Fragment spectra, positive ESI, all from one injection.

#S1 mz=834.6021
86.0964	23	C5H12N+
125.0001	18	C2H6O4P+
184.0743	100	C5H15NO4P+
185.0774	5
-> Fragments are those of a phosphatidylcholine. Mass fits PC 40:6, C48H84NO8P, as [M+H]+. RT = 3.6 min

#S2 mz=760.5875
86.0966	23	C5H12N+
104.1078	2
125.0004	22	C2H6O4P+
184.0745	100
185.0778	6
-> [M+H]+ of PC 34:1, C42H82NO8P (rule-based lipid annotation). RT = 3.8 min

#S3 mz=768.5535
79.0544	14	C6H7+
81.0708	16	C6H9+
83.0860	8	C6H11+
86.0973	17	C5H12N+
91.0550	16	C7H7+
93.0701	12	C7H9+
95.0850	10	C7H11+
125.0007	27	C2H6O4P+
184.0751	100
185.0774	19
310.3116	8	C20H40NO+
341.3095	10
627.5373	18	C41H71O4+
628.5448	8	C37H75NO4P+
-> The ion is C43H79NO8P+. Likely class: Glycerophospholipids. RT = 3.8 min

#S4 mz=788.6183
86.0968	20	C5H12N+
125.0006	16	C2H6O4P+
184.0748	100
185.0775	6
-> Fragments are those of a phosphatidylcholine. Mass fits PC 36:1, C44H86NO8P, as [M+H]+. Only the total of carbons and double bonds is known. RT = 3.9 min

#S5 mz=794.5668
79.0544	6	C6H7+
81.0700	8	C6H9+
86.0964	24	C5H12N+
91.0546	6	C7H7+
93.0701	5	C7H9+
95.0857	11	C7H11+
105.0700	4	C8H9+
125.0005	16	C2H6O4P+
184.0742	100	C5H15NO4P+
185.0768	17
186.0804	7
606.5563	5
651.5364	6
653.5515	8	C43H73O4+
-> The ion is C45H81NO8P+. Likely class: Glycerophospholipids. RT = 3.9 min

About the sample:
MS platform: maXis
Study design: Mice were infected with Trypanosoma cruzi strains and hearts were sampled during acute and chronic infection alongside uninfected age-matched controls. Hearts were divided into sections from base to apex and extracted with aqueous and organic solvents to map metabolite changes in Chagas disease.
Sample: run type: blank
Title: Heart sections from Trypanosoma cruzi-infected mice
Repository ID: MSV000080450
